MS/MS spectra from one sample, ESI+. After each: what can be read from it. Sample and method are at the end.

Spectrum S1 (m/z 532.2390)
LARGE:
163.0389
MEDIUM:
99.0444 [C5H7O2+]
SMALL:
155.1065 [C9H15O2+] 325.0918 [C15H17O8+] 69.0342 [C4H5O+] 147.0439 [C9H7O2+] 81.0340 97.0288
Assignment: C24H38NO12+; most likely C24H34O12 as [M+NH4]+. No structure assigned. Confidence 0.97. Eluted at 5.2 min.

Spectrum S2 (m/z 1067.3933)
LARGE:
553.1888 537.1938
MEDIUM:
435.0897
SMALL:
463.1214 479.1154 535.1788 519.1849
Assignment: No confident match or formula. Eluted at 5.1 min.

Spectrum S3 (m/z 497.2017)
LARGE:
163.0389 83.0497 [C5H7O+] 85.0653 [C5H9O+]
MEDIUM:
67.0549 [C5H7+]
SMALL:
57.0707 [C4H9+] 157.1223 [C9H17O2+] 55.0550 [C4H7+] 99.0444 [C5H7O2+] 101.0601 497.2018 [precursor] 295.0840
Assignment: Tentative composition C24H33O11+. Confidence 0.56. Eluted at 5.2 min.

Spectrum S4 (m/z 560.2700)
LARGE:
163.0390
MEDIUM:
99.0445 [C5H7O2+] 155.1066 [C9H15O2+] 325.0921 [C15H17O8+]
SMALL:
69.0342 [C4H5O+] 85.0653 83.0497 81.0341 147.0437 405.1171
Assignment: C26H42NO12+; most likely C26H38O12 as [M+NH4]+. No structure assigned. Confidence 0.91. Eluted at 5.2 min.

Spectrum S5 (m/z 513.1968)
LARGE:
163.0389
SMALL:
99.0445 [C5H7O2+] 57.0706 [C4H9+] 81.0341 [C5H5O+] 87.0810 [C5H11O+] 295.0814 [C14H15O7+] 97.0287 [C5H5O2+] 155.1062 115.0391 325.0917 69.0341 513.1985 [precursor] 145.0282 171.1013
Assignment: Tentative composition C24H33O12+. Confidence 0.84. Eluted at 5.0 min.

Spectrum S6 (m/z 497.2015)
LARGE:
163.0388 83.0497 [C5H7O+] 85.0653 [C5H9O+]
MEDIUM:
67.0549 [C5H7+]
SMALL:
57.0707 [C4H9+] 157.1223 [C9H17O2+] 99.0445 [C5H7O2+] 55.0550 [C4H7+] 497.2009 [precursor] 101.0600 147.0441 295.0822 341.0874
Assignment: Tentative composition C24H33O11+. Confidence 0.56. Eluted at 5.1 min.

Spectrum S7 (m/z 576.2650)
LARGE:
163.0389
MEDIUM:
325.0916 [C15H17O8+]
SMALL:
97.0288 [C5H5O2+] 115.0392 [C5H7O3+] 171.1017 [C9H15O3+] 181.0492
Assignment: C26H42NO13+; most likely C26H38O13 as [M+NH4]+. No structure assigned. Confidence 0.99. Eluted at 5.0 min.

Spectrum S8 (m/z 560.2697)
LARGE:
163.0388
MEDIUM:
99.0444 [C5H7O2+] 155.1065 [C9H15O2+] 325.0916 [C15H17O8+]
SMALL:
69.0341 [C4H5O+] 85.0652 [C5H9O+] 83.0496 [C5H7O+] 147.0438 [C9H7O2+] 81.0340 173.1170 405.1173
Assignment: C26H42NO12+; most likely C26H38O12 as [M+NH4]+. No structure assigned. Confidence 0.91. Eluted at 5.1 min.

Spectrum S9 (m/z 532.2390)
LARGE:
163.0389
MEDIUM:
99.0444 [C5H7O2+]
SMALL:
155.1066 [C9H15O2+] 325.0918 [C15H17O8+] 147.0440 [C9H7O2+] 69.0342 [C4H5O+] 97.0289 81.0340
Assignment: C24H38NO12+; most likely C24H34O12 as [M+NH4]+. No structure assigned. Confidence 0.97. Eluted at 5.1 min.

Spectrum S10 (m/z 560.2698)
LARGE:
163.0388
MEDIUM:
99.0444 [C5H7O2+] 155.1066 [C9H15O2+] 325.0915 [C15H17O8+]
SMALL:
69.0341 [C4H5O+] 85.0653 [C5H9O+] 83.0497 81.0340 147.0440 173.1172 405.1154 57.0706
Assignment: C26H42NO12+; most likely C26H38O12 as [M+NH4]+. No structure assigned. Confidence 0.91. Eluted at 5.1 min.

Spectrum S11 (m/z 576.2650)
LARGE:
163.0389
MEDIUM:
325.0915 [C15H17O8+]
SMALL:
171.1015 [C9H15O3+] 97.0288 [C5H5O2+] 115.0391 [C5H7O3+] 181.0496 160.0965 439.1253 189.1124
Assignment: C26H42NO13+; most likely C26H38O13 as [M+NH4]+. No structure assigned. Confidence 0.99. Eluted at 4.9 min.

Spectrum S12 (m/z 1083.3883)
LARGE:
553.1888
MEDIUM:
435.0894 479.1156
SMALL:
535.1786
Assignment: No annotation. Eluted at 5.1 min.

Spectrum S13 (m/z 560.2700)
LARGE:
163.0389
MEDIUM:
99.0444 [C5H7O2+] 325.0916 [C15H17O8+]
SMALL:
155.1066 [C9H15O2+] 69.0342 [C4H5O+] 85.0654 147.0439 83.0497 81.0342
Assignment: C26H42NO12+; most likely C26H38O12 as [M+NH4]+. No structure assigned. Confidence 0.91. Eluted at 5.2 min.

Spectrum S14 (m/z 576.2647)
LARGE:
163.0388
MEDIUM:
325.0911 [C15H17O8+]
SMALL:
365.0834 234.1103 97.0287 [C5H5O2+] 181.0485 115.0392 535.1810 171.1017
Assignment: C26H42NO13+; most likely C26H38O13 as [M+NH4]+. No structure assigned. Confidence 0.96. Eluted at 5.1 min.

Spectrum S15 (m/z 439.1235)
LARGE:
163.0389
MEDIUM:
97.0288 [C5H5O2+]
SMALL:
69.0342 [C4H5O+] 325.0917 [C15H17O8+] 181.0495 [C9H9O4+] 439.1232 [precursor]
Assignment: C20H23O11+; most likely C20H22O11 as [M+H]+. No structure assigned. Confidence 0.82. Eluted at 5.0 min.
Structure candidates for C20H22O11 [M+H]+, most likely first: O=C(C=Cc1ccc(O)c(O)c1)OCC1OC(OCC2=CCOC2=O)C(O)C(O)C1O (in silico), p=14%; not listed, p=86%

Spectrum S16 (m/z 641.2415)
LARGE:
641.2413 [precursor]
MEDIUM:
479.1158 [C20H24NaO12+]
SMALL:
435.0898 [C18H20NaO11+] 185.1147 [C8H18NaO3+] 623.2295 [C28H40NaO14+] 317.1581 [C13H26NaO7+] 597.2137 [C26H38NaO14+] 314.3454 461.0960 275.8542 452.2256
Assignment: Tentative composition C28H42NaO15+. Another ion of the same compound would help confirm this. Confidence 0.66. Eluted at 5.2 min.

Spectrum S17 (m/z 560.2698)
LARGE:
163.0389 99.0444 [C5H7O2+]
MEDIUM:
155.1066 [C9H15O2+] 325.0916 [C15H17O8+]
SMALL:
69.0341 [C4H5O+] 147.0439 [C9H7O2+] 85.0654 [C5H9O+] 81.0340 [C5H5O+] 83.0496 97.0288 173.1173 405.1176 57.0706 309.0968
Assignment: C26H42NO12+; most likely C26H38O12 as [M+NH4]+. No structure assigned. Confidence 0.91. Eluted at 5.1 min.

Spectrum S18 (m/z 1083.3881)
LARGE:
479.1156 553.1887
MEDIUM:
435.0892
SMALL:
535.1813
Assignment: No confident match or formula. Eluted at 5.0 min.

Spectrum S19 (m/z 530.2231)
LARGE:
97.0288 [C5H5O2+] 163.0389
SMALL:
325.0917 [C15H17O8+] 153.0909 [C9H13O2+] 57.0706 114.0552
Assignment: C24H36NO12+; most likely C24H32O12 as [M+NH4]+. No structure assigned. Confidence 0.98. Eluted at 5.1 min.

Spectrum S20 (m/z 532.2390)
LARGE:
163.0389
MEDIUM:
99.0444 [C5H7O2+]
SMALL:
325.0917 [C15H17O8+] 155.1066 [C9H15O2+] 69.0342 [C4H5O+] 147.0442 81.0339
Assignment: C24H38NO12+; most likely C24H34O12 as [M+NH4]+. No structure assigned. Confidence 0.97. Eluted at 5.2 min.

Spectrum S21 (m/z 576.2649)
LARGE:
163.0389
MEDIUM:
325.0914 [C15H17O8+] 115.0392 [C5H7O3+] 171.1016 [C9H15O3+]
SMALL:
97.0288 [C5H5O2+] 153.0911 160.0971 87.0445 189.1119 143.1067 439.1183
Assignment: C26H42NO13+; most likely C26H38O13 as [M+NH4]+. No structure assigned. Confidence 0.99. Eluted at 4.9 min.

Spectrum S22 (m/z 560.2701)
LARGE:
163.0388
MEDIUM:
99.0444 [C5H7O2+] 325.0915 [C15H17O8+] 155.1065 [C9H15O2+]
SMALL:
69.0342 [C4H5O+] 85.0653 83.0496 81.0341
Assignment: C26H42NO12+; most likely C26H38O12 as [M+NH4]+. No structure assigned. Confidence 0.91. Eluted at 5.2 min.

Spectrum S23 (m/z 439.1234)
LARGE:
163.0389
MEDIUM:
97.0288 [C5H5O2+]
SMALL:
69.0342 [C4H5O+] 181.0494 [C9H9O4+] 325.0916 [C15H17O8+] 439.1237 [precursor]
Assignment: C20H23O11+; most likely C20H22O11 as [M+H]+. No structure assigned. Confidence 0.82. Eluted at 5.1 min.
Structure candidates for C20H22O11 [M+H]+, most likely first: O=C(C=Cc1ccc(O)c(O)c1)OCC1OC(OCC2=CCOC2=O)C(O)C(O)C1O (in silico), p=14%; not listed, p=86%

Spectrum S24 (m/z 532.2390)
LARGE:
163.0389
MEDIUM:
99.0444 [C5H7O2+]
SMALL:
325.0916 [C15H17O8+] 155.1065 [C9H15O2+] 69.0342 [C4H5O+] 147.0442 [C9H7O2+]
Assignment: C24H38NO12+; most likely C24H34O12 as [M+NH4]+. No structure assigned. Confidence 0.97. Eluted at 5.2 min.

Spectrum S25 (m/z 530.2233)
LARGE:
163.0389
MEDIUM:
97.0288 [C5H5O2+] 325.0918 [C15H17O8+]
SMALL:
114.0551 132.0654 115.0394 96.0450
Assignment: C24H36NO12+; most likely C24H32O12 as [M+NH4]+. No structure assigned. Confidence 0.98. Eluted at 5.0 min.

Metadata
Source: Dicksonia antarctica
MS platform: Orbitrap Fusion
Sample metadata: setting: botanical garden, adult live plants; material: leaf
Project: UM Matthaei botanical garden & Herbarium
Keywords: Plant peptides
